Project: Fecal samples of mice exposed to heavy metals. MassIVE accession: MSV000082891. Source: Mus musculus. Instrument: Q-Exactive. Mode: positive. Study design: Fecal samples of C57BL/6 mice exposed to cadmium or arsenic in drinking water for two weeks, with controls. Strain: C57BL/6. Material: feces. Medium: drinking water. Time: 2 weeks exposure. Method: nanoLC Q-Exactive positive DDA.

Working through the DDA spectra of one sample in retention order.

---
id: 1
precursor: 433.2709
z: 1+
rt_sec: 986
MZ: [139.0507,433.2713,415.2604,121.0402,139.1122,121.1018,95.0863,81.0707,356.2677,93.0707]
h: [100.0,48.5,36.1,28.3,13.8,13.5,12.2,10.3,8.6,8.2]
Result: Best ion formula, uncertain: C24H37N2O5+. Estimated probability 0.83.
Peak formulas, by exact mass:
  433.2713 precursor
  415.2604 C24H35N2O4+ (H2O lost)
  139.1122 C9H15O+
  139.0507 C6H7N2O2+
  121.1018 C9H13+
  121.0402 C6H5N2O+
  95.0863 C7H11+
  93.0707 C7H9+
  81.0707 C6H9+

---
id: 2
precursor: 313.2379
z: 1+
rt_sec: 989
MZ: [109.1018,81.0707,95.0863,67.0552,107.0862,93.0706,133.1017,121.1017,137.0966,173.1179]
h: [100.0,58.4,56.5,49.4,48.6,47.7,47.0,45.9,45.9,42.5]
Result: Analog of FA 18:1;O2; mass difference -2.0157, -H2. So [M+H]+ of C18H32O4. The formula is firmer than the structure.
Peak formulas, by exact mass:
  137.0966 C9H13O+
  133.1017 C10H13+
  121.1017 C9H13+
  109.1018 C8H13+
  107.0862 C8H11+
  95.0863 C7H11+
  93.0706 C7H9+
  81.0707 C6H9+
  67.0552 C5H7+

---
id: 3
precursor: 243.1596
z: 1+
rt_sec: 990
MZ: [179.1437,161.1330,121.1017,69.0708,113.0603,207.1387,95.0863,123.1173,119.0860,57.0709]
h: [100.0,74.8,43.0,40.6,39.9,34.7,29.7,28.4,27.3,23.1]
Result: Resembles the [M+H]+ spectrum of Dodecanedioic acid (O=C(O)CCCCCCCCCCC(=O)O, m/z 231.1591); the precursor differs by +C. So [M+H]+ of C13H22O4. The link is tentative.
Peak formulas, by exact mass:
  207.1387 C13H19O2+ (2 H2O lost)
  179.1437 C12H19O+ (CH2O2 + H2O lost)
  161.1330 C12H17+ (CH6O4 lost)
  123.1173 C9H15+
  121.1017 C9H13+
  119.0860 C9H11+
  113.0603 C6H9O2+
  95.0863 C7H11+
  69.0708 C5H9+
  57.0709 C4H9+

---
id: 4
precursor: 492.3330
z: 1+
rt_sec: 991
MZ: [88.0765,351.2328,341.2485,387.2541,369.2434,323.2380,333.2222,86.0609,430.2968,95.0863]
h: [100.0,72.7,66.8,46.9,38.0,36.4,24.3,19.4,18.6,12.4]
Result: Ion formula C28H46NO6+; adduct and structure open. Class: Steroids and steroid derivatives. Estimated probability 0.97.
Peak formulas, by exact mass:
  430.2968 C26H40NO4+ (C2H6O2 lost)
  387.2541 C24H35O4+
  341.2485 C23H33O2+
  95.0863 C7H11+

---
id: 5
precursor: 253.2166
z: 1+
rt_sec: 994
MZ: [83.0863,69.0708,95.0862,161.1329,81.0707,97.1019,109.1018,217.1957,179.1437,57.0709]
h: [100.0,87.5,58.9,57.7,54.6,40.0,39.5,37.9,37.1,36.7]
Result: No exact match. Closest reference: FA 14:1 ([M+H]+ 227.2006), shifted by +26.0157 (+C2H2). That gives C16H28O2 ([M+H]+). Reads as C2H2 more (two carbons and a double bond). Treat the relationship as a lead only.
Peak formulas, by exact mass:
  217.1957 C16H25+ (2 H2O lost)
  179.1437 C12H19O+ (C4H10O lost)
  109.1018 C8H13+
  97.1019 C7H13+
  95.0862 C7H11+
  83.0863 C6H11+
  81.0707 C6H9+
  69.0708 C5H9+
  57.0709 C4H9+

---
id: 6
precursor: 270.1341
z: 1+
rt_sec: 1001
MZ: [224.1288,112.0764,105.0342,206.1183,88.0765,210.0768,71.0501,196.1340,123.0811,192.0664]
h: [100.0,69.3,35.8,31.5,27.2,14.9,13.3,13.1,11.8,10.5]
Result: Likely formula C13H19NO5 ([M+H]+, ion C13H20NO5+). Estimated probability 0.82.
Peak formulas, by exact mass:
  224.1288 C12H18NO3+ (CH2O2 lost)
  210.0768 C10H12NO4+ (C3H8O lost)
  206.1183 C12H16NO2+ (CH2O2 + H2O lost)
  196.1340 C11H18NO2+ (C2H2O3 lost)
  192.0664 C10H10NO3+ (C3H10O2 lost)
  123.0811 C8H11O+
  112.0764 C6H10NO+
  105.0342 C7H5O+
  88.0765 C4H10NO+
  71.0501 C4H7O+

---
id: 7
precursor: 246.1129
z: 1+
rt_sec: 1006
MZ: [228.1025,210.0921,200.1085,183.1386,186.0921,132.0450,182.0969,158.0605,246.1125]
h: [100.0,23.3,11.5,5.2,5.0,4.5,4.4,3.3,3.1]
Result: Ion formula C14H16NO3+; adduct and structure open. Estimated probability 1.00.
Peak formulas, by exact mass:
  246.1125 precursor
  228.1025 C14H14NO2+ (H2O lost)
  210.0921 C14H12NO+ (2 H2O lost)
  200.1085 C13H14NO+ (CH2O2 lost)
  186.0921 C12H12NO+ (C2H4O2 lost)
  182.0969 C13H12N+ (CH2O2 + H2O lost)
  132.0450 C8H6NO+

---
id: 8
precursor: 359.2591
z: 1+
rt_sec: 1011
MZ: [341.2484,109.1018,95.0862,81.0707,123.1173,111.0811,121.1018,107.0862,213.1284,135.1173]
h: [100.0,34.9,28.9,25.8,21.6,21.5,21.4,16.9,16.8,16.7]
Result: Ion formula C23H35O3+; adduct and structure open. Estimated probability 0.99.
Chance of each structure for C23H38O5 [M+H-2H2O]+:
  Norcholic acid, CC(CC(=O)O)C1CCC2C3C(O)CC4CC(O)CCC4(C)C3CC(O)C12C (0.16)
  Noravicholic acid, CC(CC(=O)O)C1C(O)CC2C3C(O)CC4CC(O)CCC4(C)C3CCC21C (0.08)
  none of these (0.76)
Peak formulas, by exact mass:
  341.2484 C23H33O2+ (H2O lost)
  213.1284 C15H17O+
  135.1173 C10H15+
  123.1173 C9H15+
  121.1018 C9H13+
  111.0811 C7H11O+
  109.1018 C8H13+
  107.0862 C8H11+
  95.0862 C7H11+
  81.0707 C6H9+

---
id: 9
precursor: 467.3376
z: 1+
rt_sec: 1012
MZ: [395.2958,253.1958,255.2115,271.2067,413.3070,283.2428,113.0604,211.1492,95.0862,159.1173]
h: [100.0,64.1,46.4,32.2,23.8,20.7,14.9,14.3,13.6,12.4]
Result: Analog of 5beta-Bufol (CC(CCCC(C)(O)CO)C1CCC2C3C(O)CC4CC(O)CCC4(C)C3CC(O)C12C); mass difference +13.9793, +O -H2. That gives C27H46O6 ([M+H]+). Treat the relationship as a lead only.
Peak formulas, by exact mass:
  413.3070 C27H41O3+ (3 H2O lost)
  395.2958 C27H39O2+ (H8O4 lost)
  255.2115 C19H27+
  253.1958 C19H25+
  211.1492 C16H19+
  159.1173 C12H15+
  95.0862 C7H11+

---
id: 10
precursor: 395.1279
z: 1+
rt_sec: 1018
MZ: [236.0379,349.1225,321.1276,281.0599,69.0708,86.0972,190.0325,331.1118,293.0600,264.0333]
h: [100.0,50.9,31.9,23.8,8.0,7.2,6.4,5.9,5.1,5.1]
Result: Likely formula C18H22N2O6S ([M+H]+, ion C18H23N2O6S+). Estimated probability 0.81.
Peak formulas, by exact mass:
  349.1225 C17H21N2O4S+ (CH2O2 lost)
  331.1118 C17H19N2O3S+ (CH2O2 + H2O lost)
  321.1276 C16H21N2O3S+ (C2H2O3 lost)
  293.0600 C13H13N2O4S+
  281.0599 C12H13N2O4S+
  264.0333 C12H10NO4S+
  236.0379 C11H10NO3S+
  190.0325 C10H8NOS+
  86.0972 C5H12N+
  69.0708 C5H9+

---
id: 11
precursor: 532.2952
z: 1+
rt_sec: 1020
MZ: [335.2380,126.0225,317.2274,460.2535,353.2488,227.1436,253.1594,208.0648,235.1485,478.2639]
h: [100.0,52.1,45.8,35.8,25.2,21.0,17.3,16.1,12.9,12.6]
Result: Likely formula C26H45NO8S ([M+H]+, ion C26H46NO8S+). Estimated probability 0.97.
Chance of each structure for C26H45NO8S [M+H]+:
  CC(CCC(=O)NCCS(=O)(=O)O)C1CCC2(O)C3C(O)CC4CC(O)CC(O)C4(C)C3CCC12C (0.04)
  CC(CCC(=O)NCCS(=O)(=O)O)C1CCC2C3C(O)C(O)C4CC(O)CCC4(C)C3CC(O)C12C (in silico) (0.03)
  CC(CCC(=O)NCCS(=O)(=O)O)C1CCC2C3C(O)CC4CC(O)CC(O)C4(C)C3CC(O)C12C (in silico) (0.03)
  none of these (0.90)
Peak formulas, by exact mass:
  478.2639 C26H40NO5S+ (3 H2O lost)
  460.2535 C26H38NO4S+ (H8O4 lost)
  353.2488 C24H33O2+
  335.2380 C24H31O+
  317.2274 C24H29+
  253.1594 C18H21O+
  235.1485 C18H19+
  227.1436 C16H19O+
  208.0648 C7H14NO4S+
  126.0225 C2H8NO3S+

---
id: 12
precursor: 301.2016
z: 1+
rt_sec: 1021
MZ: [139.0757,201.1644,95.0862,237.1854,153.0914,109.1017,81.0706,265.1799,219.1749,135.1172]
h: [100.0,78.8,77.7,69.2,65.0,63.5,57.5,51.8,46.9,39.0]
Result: Likely formula C16H28O5 ([M+H]+, ion C16H29O5+). Estimated probability 0.98.
Chance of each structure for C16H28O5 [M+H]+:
  O=C(O)CCCCCCCC(=O)CCCCCCC(=O)O (in silico) (0.11)
  none of these (0.89)
Peak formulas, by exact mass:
  237.1854 C15H25O2+ (CH2O2 + H2O lost)
  219.1749 C15H23O+ (CH6O4 lost)
  201.1644 C15H21+
  153.0914 C9H13O2+
  139.0757 C8H11O2+
  135.1172 C10H15+
  109.1017 C8H13+
  95.0862 C7H11+
  81.0706 C6H9+

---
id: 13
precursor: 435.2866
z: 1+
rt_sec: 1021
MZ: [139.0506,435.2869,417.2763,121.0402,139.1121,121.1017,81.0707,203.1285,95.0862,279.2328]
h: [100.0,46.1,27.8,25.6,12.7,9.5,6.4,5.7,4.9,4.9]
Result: Ion formula C24H39N2O5+; adduct and structure open. Estimated probability 0.97.
Peak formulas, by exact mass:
  435.2869 precursor
  417.2763 C24H37N2O4+ (H2O lost)
  279.2328 C18H31O2+
  203.1285 C10H19O4+
  139.1121 C9H15O+
  139.0506 C6H7N2O2+
  121.1017 C9H13+
  121.0402 C6H5N2O+
  95.0862 C7H11+
  81.0707 C6H9+

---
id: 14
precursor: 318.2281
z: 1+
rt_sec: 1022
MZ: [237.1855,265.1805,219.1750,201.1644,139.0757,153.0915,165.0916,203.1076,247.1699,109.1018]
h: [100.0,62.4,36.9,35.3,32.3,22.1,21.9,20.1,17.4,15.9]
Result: Likely formula C16H28O5 ([M+NH4]+, ion C16H32NO5+). Estimated probability 0.96.
Peak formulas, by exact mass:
  265.1805 C16H25O3+ (2 H2O + NH3 lost)
  247.1699 C16H23O2+ (H9NO3 lost)
  237.1855 C15H25O2+ (CH7NO3 lost)
  219.1750 C15H23O+ (CH9NO4 lost)
  201.1644 C15H21+
  165.0916 C10H13O2+
  153.0915 C9H13O2+
  139.0757 C8H11O2+
  109.1018 C8H13+

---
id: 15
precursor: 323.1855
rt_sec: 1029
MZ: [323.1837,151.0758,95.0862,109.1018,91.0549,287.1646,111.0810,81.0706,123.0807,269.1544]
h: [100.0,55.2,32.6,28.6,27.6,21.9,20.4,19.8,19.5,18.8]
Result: Not annotated.

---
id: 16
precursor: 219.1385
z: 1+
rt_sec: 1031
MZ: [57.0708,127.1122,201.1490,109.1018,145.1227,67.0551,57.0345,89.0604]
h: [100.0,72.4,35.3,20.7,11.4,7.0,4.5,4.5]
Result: Ion formula C14H19O2+; adduct and structure open. Estimated probability 0.99.
Peak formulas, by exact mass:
  127.1122 C8H15O+ (C6H4O lost)
  109.1018 C8H13+
  67.0551 C5H7+
  57.0708 C4H9+
  57.0345 C3H5O+

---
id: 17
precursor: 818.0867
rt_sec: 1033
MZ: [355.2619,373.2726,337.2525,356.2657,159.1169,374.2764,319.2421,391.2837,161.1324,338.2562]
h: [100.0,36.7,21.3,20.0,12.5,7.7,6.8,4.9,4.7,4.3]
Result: Unknown.

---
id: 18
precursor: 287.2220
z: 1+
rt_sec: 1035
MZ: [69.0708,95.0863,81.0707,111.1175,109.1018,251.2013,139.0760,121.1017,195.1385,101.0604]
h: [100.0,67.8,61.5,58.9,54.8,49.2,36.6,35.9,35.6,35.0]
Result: Likely formula C16H30O4 ([M+H]+, ion C16H31O4+). Estimated probability 0.92.
Peak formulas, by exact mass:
  251.2013 C16H27O2+ (2 H2O lost)
  139.0760 C8H11O2+
  121.1017 C9H13+
  111.1175 C8H15+
  109.1018 C8H13+
  101.0604 C5H9O2+
  95.0863 C7H11+
  81.0707 C6H9+
  69.0708 C5H9+

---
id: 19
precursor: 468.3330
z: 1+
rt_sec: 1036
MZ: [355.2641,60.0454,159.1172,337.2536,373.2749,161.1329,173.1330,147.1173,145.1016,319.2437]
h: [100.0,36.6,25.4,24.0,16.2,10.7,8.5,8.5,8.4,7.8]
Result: Ion formula C26H46NO6+; adduct and structure open. Class: Steroids and steroid derivatives. Estimated probability 0.91.
Peak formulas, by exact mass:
  373.2749 C24H37O3+ (C2H9NO3 lost)
  355.2641 C24H35O2+
  337.2536 C24H33O+
  319.2437 C24H31+
  173.1330 C13H17+
  161.1329 C12H17+
  159.1172 C12H15+
  147.1173 C11H15+
  145.1016 C11H13+

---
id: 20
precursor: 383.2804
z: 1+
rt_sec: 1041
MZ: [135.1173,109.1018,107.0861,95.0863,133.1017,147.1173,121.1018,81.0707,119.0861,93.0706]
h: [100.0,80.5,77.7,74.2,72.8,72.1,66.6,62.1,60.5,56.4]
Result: Level 3: related to the [M+H]+ ion of 5-[5-(acetyloxymethyl)-1,2,4a-trimethyl-7-oxo-3,4,8,8a-tetrahydro-2H-naphthalen-1-yl]-3-methylpentanoic acid, CC(=O)OCC1=CC(=O)CC2C1(C)CCC(C)C2(C)CCC(C)CC(=O)O, with +H4 (+4.0313 Da). Formula C22H38O5, [M+H]+. The link is tentative.
Peak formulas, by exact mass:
  147.1173 C11H15+
  135.1173 C10H15+
  133.1017 C10H13+
  121.1018 C9H13+
  119.0861 C9H11+
  109.1018 C8H13+
  107.0861 C8H11+
  95.0863 C7H11+
  93.0706 C7H9+
  81.0707 C6H9+

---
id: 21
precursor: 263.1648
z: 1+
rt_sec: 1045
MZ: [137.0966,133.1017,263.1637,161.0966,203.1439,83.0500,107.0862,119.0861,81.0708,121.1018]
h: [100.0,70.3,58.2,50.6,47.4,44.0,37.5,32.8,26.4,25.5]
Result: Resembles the [M+H-H2O]+ spectrum of Walleminone (C=C1CC(O)C(O)C(C)C(=O)CC2C1CC2(C)C, m/z 235.1693); the precursor differs by +CO. That gives C16H23O3+. The scaffold is a hypothesis.
Peak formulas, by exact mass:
  263.1637 precursor
  203.1439 C14H19O+ (C2H4O2 lost)
  161.0966 C11H13O+
  137.0966 C9H13O+
  133.1017 C10H13+
  121.1018 C9H13+
  119.0861 C9H11+
  107.0862 C8H11+
  83.0500 C5H7O+
  81.0708 C6H9+

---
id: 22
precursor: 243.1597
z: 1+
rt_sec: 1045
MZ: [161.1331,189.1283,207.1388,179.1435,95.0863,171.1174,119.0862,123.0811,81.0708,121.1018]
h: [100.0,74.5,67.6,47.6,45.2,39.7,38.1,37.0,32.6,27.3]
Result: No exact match. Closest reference: Dodecanedioic acid, O=C(O)CCCCCCCCCCC(=O)O ([M+H]+ 231.1591), shifted by +12.0000 (+C). Ion C13H23O4+, neutral C13H22O4. The scaffold is a hypothesis.
Peak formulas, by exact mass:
  207.1388 C13H19O2+ (2 H2O lost)
  189.1283 C13H17O+ (3 H2O lost)
  179.1435 C12H19O+ (CH2O2 + H2O lost)
  171.1174 C13H15+ (H8O4 lost)
  161.1331 C12H17+ (CH6O4 lost)
  123.0811 C8H11O+
  121.1018 C9H13+
  119.0862 C9H11+
  95.0863 C7H11+
  81.0708 C6H9+

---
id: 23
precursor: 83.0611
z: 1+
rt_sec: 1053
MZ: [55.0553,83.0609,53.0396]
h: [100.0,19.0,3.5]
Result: No annotation.

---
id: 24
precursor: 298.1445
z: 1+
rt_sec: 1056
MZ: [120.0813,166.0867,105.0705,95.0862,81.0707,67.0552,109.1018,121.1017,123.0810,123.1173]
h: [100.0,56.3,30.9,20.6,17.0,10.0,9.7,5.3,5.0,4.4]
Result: Likely formula C18H19NO3 ([M+H]+, ion C18H20NO3+). Class: Carboxylic acids and derivatives. Estimated probability 1.00.
Peak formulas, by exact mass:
  166.0867 C9H12NO2+
  123.1173 C9H15+
  123.0810 C8H11O+
  121.1017 C9H13+
  120.0813 C8H10N+
  109.1018 C8H13+
  105.0705 C8H9+
  95.0862 C7H11+
  81.0707 C6H9+
  67.0552 C5H7+

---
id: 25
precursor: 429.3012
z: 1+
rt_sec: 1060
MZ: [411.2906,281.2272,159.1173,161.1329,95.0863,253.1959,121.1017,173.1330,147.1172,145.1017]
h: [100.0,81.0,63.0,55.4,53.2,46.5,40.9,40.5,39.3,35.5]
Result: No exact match. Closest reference: Anhydroscymnol, CC(CCC1OCC1CO)C1CCC2C3C(O)CC4CC(O)CCC4(C)C3CC(O)C12C ([M+H-2H2O]+ 415.3207), shifted by +13.9793 (+O -H2). Ion formula C27H41O4+. The link is tentative.
Peak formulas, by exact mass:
  411.2906 C27H39O3+ (H2O lost)
  281.2272 C21H29+
  253.1959 C19H25+
  173.1330 C13H17+
  161.1329 C12H17+
  159.1173 C12H15+
  147.1172 C11H15+
  145.1017 C11H13+
  121.1017 C9H13+

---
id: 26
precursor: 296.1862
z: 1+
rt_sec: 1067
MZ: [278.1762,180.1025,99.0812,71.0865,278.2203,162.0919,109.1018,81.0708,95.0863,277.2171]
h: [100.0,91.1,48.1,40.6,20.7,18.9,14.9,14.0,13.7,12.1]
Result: Ion formula C16H26NO4+; adduct and structure open. Estimated probability 1.00.
Peak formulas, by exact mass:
  278.1762 C16H24NO3+ (H2O lost)
  180.1025 C10H14NO2+
  162.0919 C10H12NO+
  109.1018 C8H13+
  99.0812 C6H11O+
  95.0863 C7H11+
  81.0708 C6H9+
  71.0865 C5H11+

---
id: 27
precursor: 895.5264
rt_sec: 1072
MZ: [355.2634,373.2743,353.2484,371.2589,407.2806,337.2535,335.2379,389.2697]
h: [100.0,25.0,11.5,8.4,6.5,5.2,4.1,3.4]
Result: Unassigned.

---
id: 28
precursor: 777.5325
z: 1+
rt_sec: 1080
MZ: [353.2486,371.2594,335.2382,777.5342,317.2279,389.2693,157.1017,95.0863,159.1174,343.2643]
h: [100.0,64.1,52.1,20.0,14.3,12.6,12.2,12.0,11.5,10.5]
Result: Ion formula C48H73O8+; adduct and structure open. Estimated probability 0.96.
Peak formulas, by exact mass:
  777.5342 precursor
  389.2693 C24H37O4+
  371.2594 C24H35O3+
  353.2486 C24H33O2+
  343.2643 C23H35O2+
  335.2382 C24H31O+
  317.2279 C24H29+
  159.1174 C12H15+
  157.1017 C12H13+
  95.0863 C7H11+

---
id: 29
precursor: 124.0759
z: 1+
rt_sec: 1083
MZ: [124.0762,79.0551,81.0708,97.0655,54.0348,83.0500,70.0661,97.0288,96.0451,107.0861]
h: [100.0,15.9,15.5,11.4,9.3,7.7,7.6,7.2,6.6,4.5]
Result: Ion formula C7H10NO+; adduct and structure open. Estimated probability 0.99.
Peak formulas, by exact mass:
  124.0762 precursor
  97.0655 C6H9O+ (HCN lost)
  96.0451 C5H6NO+ (C2H4 lost)
  83.0500 C5H7O+ (C2H3N lost)
  81.0708 C6H9+ (HNCO lost)
  79.0551 C6H7+ (CH3NO lost)
  70.0661 C4H8N+ (C3H2O lost)
  54.0348 C3H4N+ (C4H6O lost)

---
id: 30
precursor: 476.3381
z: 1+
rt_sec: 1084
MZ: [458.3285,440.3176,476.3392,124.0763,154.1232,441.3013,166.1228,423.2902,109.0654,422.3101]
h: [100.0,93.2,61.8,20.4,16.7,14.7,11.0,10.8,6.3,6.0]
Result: Ion formula C28H46NO5+; adduct and structure open. Estimated probability 0.98.
Peak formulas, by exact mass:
  476.3392 precursor
  458.3285 C28H44NO4+ (H2O lost)
  441.3013 C28H41O4+ (H2O + NH3 lost)
  440.3176 C28H42NO3+ (2 H2O lost)
  423.2902 C28H39O3+ (2 H2O + NH3 lost)
  166.1228 C10H16NO+
  154.1232 C9H16NO+
  124.0763 C7H10NO+
  109.0654 C7H9O+

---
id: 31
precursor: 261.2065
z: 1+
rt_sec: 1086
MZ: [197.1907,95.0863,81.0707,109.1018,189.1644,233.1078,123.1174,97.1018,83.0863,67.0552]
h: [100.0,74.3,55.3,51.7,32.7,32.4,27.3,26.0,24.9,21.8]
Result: Likely formula C14H28O4 ([M+H]+, ion C14H29O4+). Estimated probability 0.94.
Peak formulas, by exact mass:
  197.1907 C13H25O+ (CH2O2 + H2O lost)
  189.1644 C14H21+ (H8O4 lost)
  123.1174 C9H15+
  109.1018 C8H13+
  97.1018 C7H13+
  95.0863 C7H11+
  83.0863 C6H11+
  81.0707 C6H9+
  67.0552 C5H7+

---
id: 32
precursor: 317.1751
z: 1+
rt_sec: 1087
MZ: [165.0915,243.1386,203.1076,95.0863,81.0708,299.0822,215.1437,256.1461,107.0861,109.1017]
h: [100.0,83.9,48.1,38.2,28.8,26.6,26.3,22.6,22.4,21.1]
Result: Ion formula C19H25O4+; adduct and structure open. Estimated probability 0.99.
Peak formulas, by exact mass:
  243.1386 C16H19O2+ (C3H6O2 lost)
  215.1437 C15H19O+
  203.1076 C13H15O2+
  165.0915 C10H13O2+
  109.1017 C8H13+
  107.0861 C8H11+
  95.0863 C7H11+
  81.0708 C6H9+

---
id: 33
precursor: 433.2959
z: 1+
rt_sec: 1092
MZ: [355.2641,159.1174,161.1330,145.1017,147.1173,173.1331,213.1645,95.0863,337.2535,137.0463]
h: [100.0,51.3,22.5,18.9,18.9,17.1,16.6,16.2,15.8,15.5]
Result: Ion formula C26H41O5+; adduct and structure open. Class: Steroids and steroid derivatives. Estimated probability 0.99.
Peak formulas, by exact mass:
  355.2641 C24H35O2+ (C2H6O3 lost)
  337.2535 C24H33O+ (C2H8O4 lost)
  213.1645 C16H21+
  173.1331 C13H17+
  161.1330 C12H17+
  159.1174 C12H15+
  147.1173 C11H15+
  145.1017 C11H13+
  95.0863 C7H11+

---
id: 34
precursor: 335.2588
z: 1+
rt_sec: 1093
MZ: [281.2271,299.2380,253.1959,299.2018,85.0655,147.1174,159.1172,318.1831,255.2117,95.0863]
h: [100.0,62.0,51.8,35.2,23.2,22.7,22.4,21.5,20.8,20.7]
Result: Ion formula C21H35O3+; adduct and structure open. Class: Steroids and steroid derivatives. Estimated probability 1.00.
Peak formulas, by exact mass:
  299.2380 C21H31O+ (2 H2O lost)
  281.2271 C21H29+ (3 H2O lost)
  255.2117 C19H27+ (C2H8O3 lost)
  253.1959 C19H25+ (C2H10O3 lost)
  159.1172 C12H15+
  147.1174 C11H15+
  95.0863 C7H11+
  85.0655 C5H9O+

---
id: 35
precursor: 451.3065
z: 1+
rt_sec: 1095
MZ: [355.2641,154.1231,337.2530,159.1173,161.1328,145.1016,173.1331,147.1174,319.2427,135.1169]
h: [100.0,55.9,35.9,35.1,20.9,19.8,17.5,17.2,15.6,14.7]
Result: Likely formula C26H42O6 ([M+H]+, ion C26H43O6+). Estimated probability 0.95.
Peak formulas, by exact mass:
  355.2641 C24H35O2+ (C2H8O4 lost)
  319.2427 C24H31+
  173.1331 C13H17+
  161.1328 C12H17+
  159.1173 C12H15+
  147.1174 C11H15+
  145.1016 C11H13+
  135.1169 C10H15+

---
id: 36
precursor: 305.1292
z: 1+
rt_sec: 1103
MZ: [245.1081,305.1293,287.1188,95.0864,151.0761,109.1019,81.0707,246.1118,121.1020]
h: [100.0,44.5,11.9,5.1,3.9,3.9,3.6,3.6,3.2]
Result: Likely formula C19H16N2O2 ([M+H]+, ion C19H17N2O2+). Class: Indoles and derivatives. Estimated probability 0.99.
Chance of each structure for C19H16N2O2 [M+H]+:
  bis(1H-indol-3-yl)methyl acetate, CC(=O)OC(c1c[nH]c2ccccc12)c1c[nH]c2ccccc12 (0.07)
  O=C(O)CCc1c(-c2c[nH]c3ccccc23)[nH]c2ccccc12 (in silico) (0.07)
  none of these (0.86)
Peak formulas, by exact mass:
  305.1293 precursor
  287.1188 C19H15N2O+ (H2O lost)
  245.1081 C17H13N2+ (C2H4O2 lost)
  95.0864 C7H11+

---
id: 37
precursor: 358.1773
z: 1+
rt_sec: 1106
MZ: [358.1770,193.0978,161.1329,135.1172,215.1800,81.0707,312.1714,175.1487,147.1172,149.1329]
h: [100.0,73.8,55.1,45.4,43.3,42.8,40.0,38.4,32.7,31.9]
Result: C19H24N3O4+ fits the precursor and fragments; [M+H]+ of C19H23N3O4. Structure not assigned.
Peak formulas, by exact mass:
  358.1770 precursor
  312.1714 C18H22N3O2+ (CH2O2 lost)
  215.1800 C16H23+
  193.0978 C10H13N2O2+
  175.1487 C13H19+
  161.1329 C12H17+
  149.1329 C11H17+
  147.1172 C11H15+
  135.1172 C10H15+
  81.0707 C6H9+

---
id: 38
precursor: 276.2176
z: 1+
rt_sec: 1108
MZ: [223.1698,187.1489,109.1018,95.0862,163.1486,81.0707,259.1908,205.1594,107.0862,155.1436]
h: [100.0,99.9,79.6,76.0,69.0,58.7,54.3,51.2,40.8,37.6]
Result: Likely formula C14H26O4 ([M+NH4]+, ion C14H30NO4+). Estimated probability 0.98.
Chance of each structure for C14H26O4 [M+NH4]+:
  Tetradecanedioic acid, O=C(O)CCCCCCCCCCCCC(=O)O (0.04)
  12-acetyloxydodecanoic acid, CC(=O)OCCCCCCCCCCCC(=O)O (0.04)
  11-acetyloxydodecanoic acid, CC(=O)OC(C)CCCCCCCCCC(=O)O (0.03)
  4-hydroxy-6-[(6R)-6-hydroxynonyl]oxan-2-one, CCCC(O)CCCCCC1CC(O)CC(=O)O1 (0.03)
  none of these (0.86)
Peak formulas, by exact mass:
  259.1908 C14H27O4+ (NH3 lost)
  223.1698 C14H23O2+ (2 H2O + NH3 lost)
  205.1594 C14H21O+ (H9NO3 lost)
  187.1489 C14H19+ (H11NO4 lost)
  163.1486 C12H19+
  155.1436 C10H19O+
  109.1018 C8H13+
  107.0862 C8H11+
  95.0862 C7H11+
  81.0707 C6H9+
